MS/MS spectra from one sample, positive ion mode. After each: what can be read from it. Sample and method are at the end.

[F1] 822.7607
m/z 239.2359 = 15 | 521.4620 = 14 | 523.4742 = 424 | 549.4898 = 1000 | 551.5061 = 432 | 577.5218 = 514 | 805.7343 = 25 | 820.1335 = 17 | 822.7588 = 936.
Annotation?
Lipid: TG 48:1 (C51H96O6, [M+NH4]+). Sum composition; the individual chains are not resolved. Retention 10.4 min.
Fragment ions: 523.4742 C33H63O4+; 549.4898 C35H65O4+; 551.5061 C35H67O4+; 577.5218 C37H69O4+; 822.7588 C51H100NO6+ precursor

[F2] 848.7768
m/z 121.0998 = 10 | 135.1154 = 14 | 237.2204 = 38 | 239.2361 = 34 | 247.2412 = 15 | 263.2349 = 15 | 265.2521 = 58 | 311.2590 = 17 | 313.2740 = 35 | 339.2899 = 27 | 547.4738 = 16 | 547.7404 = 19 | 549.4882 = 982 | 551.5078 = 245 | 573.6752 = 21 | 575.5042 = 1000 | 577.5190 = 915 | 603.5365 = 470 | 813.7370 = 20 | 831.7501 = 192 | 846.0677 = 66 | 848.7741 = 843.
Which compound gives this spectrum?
[M+NH4]+ of TG 50:2, C53H98O6 (rule-based lipid annotation). Retention 10.4 min.
Fragment ions: 265.2521 C18H33O+; 549.4882 C35H65O4+; 575.5042 C37H67O4+; 577.5190 C37H69O4+; 603.5365 C39H71O4+; 831.7501 C53H99O6+ loss of NH3; 848.7741 C53H102NO6+ precursor

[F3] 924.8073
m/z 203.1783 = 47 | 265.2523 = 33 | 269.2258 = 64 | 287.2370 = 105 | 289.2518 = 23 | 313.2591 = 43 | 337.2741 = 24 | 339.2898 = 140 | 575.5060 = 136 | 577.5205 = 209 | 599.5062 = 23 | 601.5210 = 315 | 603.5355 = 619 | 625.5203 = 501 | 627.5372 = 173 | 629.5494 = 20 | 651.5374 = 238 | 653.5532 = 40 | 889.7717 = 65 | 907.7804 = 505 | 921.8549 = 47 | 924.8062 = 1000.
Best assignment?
Level 3: TG 56:6 | C59H102O6 | [M+NH4]+. Retention 10.4 min.
Fragment ions: 203.1783 C15H23+; 265.2523 C18H33O+; 269.2258 C20H29+; 287.2370 C20H31O+; 339.2898 C21H39O3+; 575.5060 C37H67O4+; 577.5205 C37H69O4+; 601.5210 C39H69O4+; 603.5355 C39H71O4+; 625.5203 C41H69O4+; 627.5372 C41H71O4+; 651.5374 C43H71O4+; 653.5532 C43H73O4+; 907.7804 C59H103O6+ loss of NH3; 924.8062 C59H106NO6+ precursor

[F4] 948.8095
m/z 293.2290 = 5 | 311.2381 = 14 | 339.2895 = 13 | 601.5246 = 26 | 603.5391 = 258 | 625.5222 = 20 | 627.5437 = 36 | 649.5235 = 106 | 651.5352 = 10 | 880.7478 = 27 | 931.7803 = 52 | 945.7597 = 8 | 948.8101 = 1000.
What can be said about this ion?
triacylglycerol; TG 58:8; C61H102O6; [M+NH4]+. Retention 10.5 min.
Fragment ions: 311.2381 C22H31O+; 339.2895 C21H39O3+; 603.5391 C39H71O4+; 625.5222 C41H69O4+; 649.5235 C43H69O4+; 880.7478 C60H98NO3+ loss of CH8O3; 931.7803 C61H103O6+ loss of NH3; 948.8101 C61H106NO6+ precursor

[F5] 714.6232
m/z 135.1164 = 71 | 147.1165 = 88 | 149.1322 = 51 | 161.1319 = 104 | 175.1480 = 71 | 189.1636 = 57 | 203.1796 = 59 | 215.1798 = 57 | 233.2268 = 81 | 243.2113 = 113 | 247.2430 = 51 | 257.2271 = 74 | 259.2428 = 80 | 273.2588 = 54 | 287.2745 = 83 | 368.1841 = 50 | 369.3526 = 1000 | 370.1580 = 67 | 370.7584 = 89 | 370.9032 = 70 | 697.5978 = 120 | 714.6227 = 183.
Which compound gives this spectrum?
Level 3: CE 22:6 | C49H76O2 | [M+NH4]+. Retention 10.5 min.
Fragment ions: 135.1164 C10H15+; 147.1165 C11H15+; 149.1322 C11H17+; 161.1319 C12H17+; 175.1480 C13H19+; 189.1636 C14H21+; 203.1796 C15H23+; 215.1798 C16H23+; 233.2268 C17H29+; 243.2113 C18H27+; 247.2430 C18H31+; 257.2271 C19H29+; 259.2428 C19H31+; 273.2588 C20H33+; 287.2745 C21H35+; 369.3526 C27H45+; 714.6227 C49H80NO2+ precursor

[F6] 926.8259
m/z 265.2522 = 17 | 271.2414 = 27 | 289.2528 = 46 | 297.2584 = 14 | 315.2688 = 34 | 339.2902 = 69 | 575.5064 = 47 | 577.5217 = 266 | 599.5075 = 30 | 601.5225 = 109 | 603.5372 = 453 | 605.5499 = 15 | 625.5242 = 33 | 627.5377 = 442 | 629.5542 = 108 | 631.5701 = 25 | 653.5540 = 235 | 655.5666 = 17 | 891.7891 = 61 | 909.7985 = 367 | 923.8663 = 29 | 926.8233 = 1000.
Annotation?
Lipid: TG 56:5 (C59H104O6, [M+NH4]+). Retention 10.6 min.
Fragment ions: 271.2414 C20H31+; 289.2528 C20H33O+; 315.2688 C22H35O+; 339.2902 C21H39O3+; 575.5064 C37H67O4+; 577.5217 C37H69O4+; 599.5075 C39H67O4+; 601.5225 C39H69O4+; 603.5372 C39H71O4+; 627.5377 C41H71O4+; 629.5542 C41H73O4+; 631.5701 C41H75O4+; 653.5540 C43H73O4+; 926.8233 C59H108NO6+ precursor

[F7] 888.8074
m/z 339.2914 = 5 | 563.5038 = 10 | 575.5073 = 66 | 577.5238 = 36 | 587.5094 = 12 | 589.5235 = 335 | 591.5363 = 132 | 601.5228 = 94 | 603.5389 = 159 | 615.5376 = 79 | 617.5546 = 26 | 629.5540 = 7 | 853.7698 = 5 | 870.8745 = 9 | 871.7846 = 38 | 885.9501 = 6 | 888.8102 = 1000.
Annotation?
triacylglycerol; TG 53:3; C56H102O6; [M+NH4]+. Retention 10.6 min.
Fragment ions: 575.5073 C37H67O4+; 589.5235 C38H69O4+; 591.5363 C38H71O4+; 601.5228 C39H69O4+; 603.5389 C39H71O4+; 615.5376 C40H71O4+; 617.5546 C40H73O4+; 888.8102 C56H106NO6+ precursor

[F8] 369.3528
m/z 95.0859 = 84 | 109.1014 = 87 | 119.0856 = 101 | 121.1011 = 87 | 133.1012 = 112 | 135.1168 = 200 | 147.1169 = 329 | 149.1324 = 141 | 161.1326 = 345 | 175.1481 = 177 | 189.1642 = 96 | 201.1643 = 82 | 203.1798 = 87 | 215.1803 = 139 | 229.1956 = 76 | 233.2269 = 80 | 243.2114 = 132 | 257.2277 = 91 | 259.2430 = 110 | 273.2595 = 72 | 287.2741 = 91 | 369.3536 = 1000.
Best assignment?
The ion is C27H45+. Likely class: Steroids and steroid derivatives. (p = 1.00). Retention 10.6 min.
Fragment ions: 95.0859 C7H11+; 109.1014 C8H13+; 119.0856 C9H11+; 121.1011 C9H13+; 133.1012 C10H13+; 135.1168 C10H15+; 147.1169 C11H15+; 149.1324 C11H17+; 161.1326 C12H17+; 175.1481 C13H19+ loss of C14H26; 189.1642 C14H21+ loss of C13H24; 201.1643 C15H21+ loss of C12H24; 203.1798 C15H23+ loss of C12H22; 215.1803 C16H23+ loss of C11H22; 229.1956 C17H25+ loss of C10H20; 233.2269 C17H29+ loss of C10H16; 243.2114 C18H27+ loss of C9H18; 257.2277 C19H29+ loss of C8H16; 259.2430 C19H31+ loss of C8H14; 273.2595 C20H33+ loss of C7H12; 287.2741 C21H35+ loss of C6H10; 369.3536 C27H45+ precursor

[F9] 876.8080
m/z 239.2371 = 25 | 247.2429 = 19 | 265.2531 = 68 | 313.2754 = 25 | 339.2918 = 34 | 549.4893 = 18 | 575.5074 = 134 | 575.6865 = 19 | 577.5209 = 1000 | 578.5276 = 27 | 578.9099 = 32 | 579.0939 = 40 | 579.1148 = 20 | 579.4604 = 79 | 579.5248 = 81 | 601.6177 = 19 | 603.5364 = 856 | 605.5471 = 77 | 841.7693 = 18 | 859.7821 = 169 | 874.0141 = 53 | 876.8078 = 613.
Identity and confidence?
Lipid: TG 52:2 (C55H102O6, [M+NH4]+). Only the total of carbons and double bonds is known. Retention 10.7 min.
Fragment ions: 265.2531 C18H33O+; 575.5074 C37H67O4+; 577.5209 C37H69O4+; 579.4604 C35H63O6+; 603.5364 C39H71O4+; 605.5471 C39H73O4+; 876.8078 C55H106NO6+ precursor

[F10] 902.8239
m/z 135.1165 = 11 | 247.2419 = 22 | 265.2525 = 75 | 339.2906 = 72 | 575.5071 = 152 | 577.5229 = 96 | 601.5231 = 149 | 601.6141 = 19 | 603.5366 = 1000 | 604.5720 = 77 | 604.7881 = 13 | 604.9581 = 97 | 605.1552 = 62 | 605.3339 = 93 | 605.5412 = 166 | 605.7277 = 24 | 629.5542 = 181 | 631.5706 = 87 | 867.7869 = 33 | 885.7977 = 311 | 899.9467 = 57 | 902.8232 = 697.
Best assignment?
Lipid: TG 54:3 (C57H104O6, [M+NH4]+). Retention 10.7 min.
Fragment ions: 265.2525 C18H33O+; 339.2906 C21H39O3+; 575.5071 C37H67O4+; 577.5229 C37H69O4+; 601.5231 C39H69O4+; 603.5366 C39H71O4+; 629.5542 C41H73O4+; 631.5706 C41H75O4+; 902.8232 C57H108NO6+ precursor

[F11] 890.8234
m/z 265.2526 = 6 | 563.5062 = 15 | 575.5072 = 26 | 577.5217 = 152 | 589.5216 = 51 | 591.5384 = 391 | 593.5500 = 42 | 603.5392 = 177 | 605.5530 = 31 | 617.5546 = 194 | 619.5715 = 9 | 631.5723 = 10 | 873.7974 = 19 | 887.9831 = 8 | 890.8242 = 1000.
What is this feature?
Level 3: TG 53:2 | C56H104O6 | [M+NH4]+. Retention 10.8 min.
Fragment ions: 575.5072 C37H67O4+; 577.5217 C37H69O4+; 589.5216 C38H69O4+; 591.5384 C38H71O4+; 593.5500 C38H73O4+; 603.5392 C39H71O4+; 605.5530 C39H73O4+; 617.5546 C40H73O4+; 873.7974 C56H105O6+ loss of NH3; 890.8242 C56H108NO6+ precursor

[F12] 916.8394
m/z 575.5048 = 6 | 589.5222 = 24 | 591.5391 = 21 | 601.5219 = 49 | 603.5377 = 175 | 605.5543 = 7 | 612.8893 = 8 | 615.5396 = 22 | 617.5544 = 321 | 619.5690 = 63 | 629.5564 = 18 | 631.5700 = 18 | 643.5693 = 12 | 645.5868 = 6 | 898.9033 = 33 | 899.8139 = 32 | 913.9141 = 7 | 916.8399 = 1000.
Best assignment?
[M+NH4]+ of TG 55:3, C58H106O6 (rule-based lipid annotation). Retention 10.8 min.
Fragment ions: 589.5222 C38H69O4+; 591.5391 C38H71O4+; 601.5219 C39H69O4+; 603.5377 C39H71O4+; 617.5544 C40H73O4+; 619.5690 C40H75O4+; 631.5700 C41H75O4+; 916.8399 C58H110NO6+ precursor

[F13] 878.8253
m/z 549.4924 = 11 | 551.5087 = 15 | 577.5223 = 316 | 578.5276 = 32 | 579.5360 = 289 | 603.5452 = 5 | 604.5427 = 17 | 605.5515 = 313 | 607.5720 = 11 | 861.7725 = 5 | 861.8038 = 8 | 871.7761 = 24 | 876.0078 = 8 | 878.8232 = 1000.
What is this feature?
triacylglycerol; TG 52:1; C55H104O6; [M+NH4]+. Retention 10.9 min.
Fragment ions: 577.5223 C37H69O4+; 579.5360 C37H71O4+; 605.5515 C39H73O4+; 878.8232 C55H108NO6+ precursor

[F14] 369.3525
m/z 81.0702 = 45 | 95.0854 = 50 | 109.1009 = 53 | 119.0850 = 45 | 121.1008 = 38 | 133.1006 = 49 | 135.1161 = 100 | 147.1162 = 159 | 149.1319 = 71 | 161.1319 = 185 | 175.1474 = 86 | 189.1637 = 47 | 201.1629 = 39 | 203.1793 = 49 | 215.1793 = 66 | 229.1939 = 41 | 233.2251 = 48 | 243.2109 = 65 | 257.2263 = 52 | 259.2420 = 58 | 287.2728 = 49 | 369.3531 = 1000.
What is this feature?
The ion is C27H45+. Likely class: Steroids and steroid derivatives. (p = 1.00). Retention 11.1 min.
Fragment ions: 81.0702 C6H9+; 95.0854 C7H11+; 109.1009 C8H13+; 119.0850 C9H11+; 121.1008 C9H13+; 133.1006 C10H13+; 135.1161 C10H15+; 147.1162 C11H15+; 149.1319 C11H17+; 161.1319 C12H17+; 175.1474 C13H19+ loss of C14H26; 189.1637 C14H21+ loss of C13H24; 201.1629 C15H21+ loss of C12H24; 203.1793 C15H23+ loss of C12H22; 215.1793 C16H23+ loss of C11H22; 229.1939 C17H25+ loss of C10H20; 233.2251 C17H29+ loss of C10H16; 243.2109 C18H27+ loss of C9H18; 257.2263 C19H29+ loss of C8H16; 259.2420 C19H31+ loss of C8H14; 287.2728 C21H35+ loss of C6H10; 369.3531 C27H45+ precursor

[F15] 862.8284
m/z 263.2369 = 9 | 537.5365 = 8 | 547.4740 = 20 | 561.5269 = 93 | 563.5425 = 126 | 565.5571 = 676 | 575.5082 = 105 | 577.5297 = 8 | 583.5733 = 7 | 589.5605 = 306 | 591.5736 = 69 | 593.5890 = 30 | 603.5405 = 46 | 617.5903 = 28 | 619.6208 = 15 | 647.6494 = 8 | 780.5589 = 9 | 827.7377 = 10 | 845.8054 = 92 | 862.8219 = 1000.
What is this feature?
Best ion formula, uncertain: C55H108NO5+. Retention 11.1 min.
Fragment ions: 561.5269 C37H69O3+; 563.5425 C37H71O3+; 565.5571 C37H73O3+; 591.5736 C39H75O3+; 593.5890 C39H77O3+; 617.5903 C41H77O3+; 862.8219 C55H108NO5+ precursor

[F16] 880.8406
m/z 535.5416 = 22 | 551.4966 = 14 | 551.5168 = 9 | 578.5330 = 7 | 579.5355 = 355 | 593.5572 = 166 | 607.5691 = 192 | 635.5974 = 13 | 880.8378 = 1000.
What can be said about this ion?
Level 3: TG 52:0 | C55H106O6 | [M+NH4]+. Retention 11.1 min.
Fragment ions: 535.5416 C36H71O2+; 579.5355 C37H71O4+; 607.5691 C39H75O4+; 880.8378 C55H110NO6+ precursor

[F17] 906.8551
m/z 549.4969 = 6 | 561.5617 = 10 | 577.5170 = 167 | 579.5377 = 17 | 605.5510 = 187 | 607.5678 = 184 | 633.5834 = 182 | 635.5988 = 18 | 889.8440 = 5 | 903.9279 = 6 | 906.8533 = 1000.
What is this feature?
triacylglycerol; TG 54:1; C57H108O6; [M+NH4]+. Sum composition; the individual chains are not resolved. Retention 11.1 min.
Fragment ions: 561.5617 C38H73O2+; 577.5170 C37H69O4+; 579.5377 C37H71O4+; 605.5510 C39H73O4+; 607.5678 C39H75O4+; 633.5834 C41H77O4+; 635.5988 C41H79O4+; 906.8533 C57H112NO6+ precursor

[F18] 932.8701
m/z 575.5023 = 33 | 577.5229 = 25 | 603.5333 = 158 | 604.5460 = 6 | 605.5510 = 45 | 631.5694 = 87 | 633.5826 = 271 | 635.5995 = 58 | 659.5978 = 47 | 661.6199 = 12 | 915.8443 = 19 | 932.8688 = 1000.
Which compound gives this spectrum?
Lipid: TG 56:2 (C59H110O6, [M+NH4]+). Retention 11.2 min.
Fragment ions: 575.5023 C37H67O4+; 577.5229 C37H69O4+; 603.5333 C39H71O4+; 605.5510 C39H73O4+; 631.5694 C41H75O4+; 633.5826 C41H77O4+; 635.5995 C41H79O4+; 659.5978 C43H79O4+; 915.8443 C59H111O6+ loss of NH3; 932.8688 C59H114NO6+ precursor

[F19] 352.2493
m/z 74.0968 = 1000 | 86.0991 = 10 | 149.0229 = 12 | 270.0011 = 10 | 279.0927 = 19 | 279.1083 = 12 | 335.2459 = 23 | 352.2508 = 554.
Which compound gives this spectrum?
The ion is C20H34NO4+. (p = 0.95). Retention 11.2 min.
Fragment ions: 74.0968 C4H12N+; 352.2508 C20H34NO4+ precursor

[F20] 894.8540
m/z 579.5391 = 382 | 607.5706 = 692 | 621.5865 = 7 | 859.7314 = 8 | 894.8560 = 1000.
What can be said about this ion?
Likely formula C56H108O6 ([M+NH4]+, ion C56H112NO6+). Likely class: Glycerolipids. (p = 1.00). Retention 11.2 min.
Fragment ions: 579.5391 C37H71O4+; 607.5706 C39H75O4+; 894.8560 C56H112NO6+ precursor

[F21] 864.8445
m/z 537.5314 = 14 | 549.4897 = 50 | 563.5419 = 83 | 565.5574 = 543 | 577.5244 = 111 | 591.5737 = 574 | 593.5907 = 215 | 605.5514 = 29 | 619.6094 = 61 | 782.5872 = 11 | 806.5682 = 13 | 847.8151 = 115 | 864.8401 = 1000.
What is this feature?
Best ion formula, uncertain: C55H110NO5+. Retention 11.3 min.
Fragment ions: 563.5419 C37H71O3+; 565.5574 C37H73O3+; 591.5737 C39H75O3+; 593.5907 C39H77O3+; 847.8151 C55H107O5+ loss of NH3; 864.8401 C55H110NO5+ precursor

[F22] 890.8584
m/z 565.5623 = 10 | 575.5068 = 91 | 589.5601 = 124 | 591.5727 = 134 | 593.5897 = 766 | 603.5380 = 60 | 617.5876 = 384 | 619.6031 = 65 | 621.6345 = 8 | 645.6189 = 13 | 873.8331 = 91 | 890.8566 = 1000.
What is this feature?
Best ion formula, uncertain: C57H112NO5+. Retention 11.3 min.
Fragment ions: 591.5727 C39H75O3+; 593.5897 C39H77O3+; 617.5876 C41H77O3+; 619.6031 C41H79O3+; 873.8331 C57H109O5+ loss of NH3; 890.8566 C57H112NO5+ precursor

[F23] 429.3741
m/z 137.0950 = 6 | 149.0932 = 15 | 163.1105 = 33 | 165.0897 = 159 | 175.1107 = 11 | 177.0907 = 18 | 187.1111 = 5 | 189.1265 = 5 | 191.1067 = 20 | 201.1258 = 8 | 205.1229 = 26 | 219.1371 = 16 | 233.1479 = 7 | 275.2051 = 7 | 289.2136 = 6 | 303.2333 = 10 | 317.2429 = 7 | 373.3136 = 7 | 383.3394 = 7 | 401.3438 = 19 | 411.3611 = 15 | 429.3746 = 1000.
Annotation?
The ion is C29H49O2+. (p = 0.99). Retention 11.5 min.
Chance of each structure: Cc1c(C)c2c(c(C)c1O)C=CC(C)(CCCC(C)CCCC(C)CCCC(C)C)O2 as [M+H]+ 0.12; Tocopherylquinone, CC1=C(C)C(=O)C(CCC(C)(O)CCCC(C)CCCC(C)CCCC(C)C)=C(C)C1=O as [M+H-H2O]+ 0.09; Cc1c(C)c2c(c(C)c1O)CCC(C)(CCCC(C)CCCC(C)CCCC(C)(C)O)O2 as [M+H-H2O]+ 0.04; 13-hydroxy-alpha-tocopherol, Cc1c(C)c2c(c(C)c1O)CCC(C)(CCCC(C)CCCC(C)CCCC(C)CO)O2 as [M+H-H2O]+ 0.03; not listed 0.72
Fragment ions: 163.1105 C11H15O+; 165.0897 C10H13O2+; 175.1107 C12H15O+; 177.0907 C11H13O2+; 191.1067 C12H15O2+; 201.1258 C14H17O+; 205.1229 C13H17O2+; 219.1371 C14H19O2+; 303.2333 C20H31O2+ loss of C9H18; 401.3438 C27H45O2+ loss of C2H4; 411.3611 C29H47O+ loss of H2O; 429.3746 C29H49O2+ precursor

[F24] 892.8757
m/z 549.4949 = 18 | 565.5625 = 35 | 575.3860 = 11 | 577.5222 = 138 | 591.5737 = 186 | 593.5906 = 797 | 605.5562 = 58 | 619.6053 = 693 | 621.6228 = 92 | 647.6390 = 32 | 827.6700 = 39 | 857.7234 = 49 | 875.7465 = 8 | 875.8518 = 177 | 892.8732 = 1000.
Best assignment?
Best ion formula, uncertain: C57H114NO5+. Retention 11.5 min.
Fragment ions: 591.5737 C39H75O3+; 593.5906 C39H77O3+; 619.6053 C41H79O3+; 621.6228 C41H81O3+; 892.8732 C57H114NO5+ precursor

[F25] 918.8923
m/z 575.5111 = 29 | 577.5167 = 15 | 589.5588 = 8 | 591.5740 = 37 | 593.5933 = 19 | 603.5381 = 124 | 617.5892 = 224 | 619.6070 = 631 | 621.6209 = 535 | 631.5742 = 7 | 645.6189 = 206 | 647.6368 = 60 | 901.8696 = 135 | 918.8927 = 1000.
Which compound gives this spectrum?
Best ion formula, uncertain: C59H116NO5+. Retention 11.6 min.
Fragment ions: 591.5740 C39H75O3+; 617.5892 C41H77O3+; 619.6070 C41H79O3+; 621.6209 C41H81O3+; 645.6189 C43H81O3+; 647.6368 C43H83O3+; 918.8927 C59H116NO5+ precursor

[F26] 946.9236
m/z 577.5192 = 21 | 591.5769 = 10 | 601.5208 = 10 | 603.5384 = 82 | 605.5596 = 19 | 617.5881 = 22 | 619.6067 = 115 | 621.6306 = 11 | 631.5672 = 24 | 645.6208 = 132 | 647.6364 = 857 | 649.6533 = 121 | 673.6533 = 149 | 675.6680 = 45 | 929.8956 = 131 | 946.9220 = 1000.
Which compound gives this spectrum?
Best ion formula, uncertain: C61H120NO5+. Retention 11.9 min.
Fragment ions: 619.6067 C41H79O3+; 645.6208 C43H81O3+; 647.6364 C43H83O3+; 649.6533 C43H85O3+; 673.6533 C45H85O3+; 675.6680 C45H87O3+; 929.8956 C61H117O5+ loss of NH3; 946.9220 C61H120NO5+ precursor

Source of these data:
Species: Mus musculus
Study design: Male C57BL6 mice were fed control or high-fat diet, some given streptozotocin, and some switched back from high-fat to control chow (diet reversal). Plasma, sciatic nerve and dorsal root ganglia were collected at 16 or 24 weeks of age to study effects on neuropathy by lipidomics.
Time: 24 weeks of age
Strain: C57BL/6
Treatment: high-fat diet, diet reversed to control
Material: plasma
Data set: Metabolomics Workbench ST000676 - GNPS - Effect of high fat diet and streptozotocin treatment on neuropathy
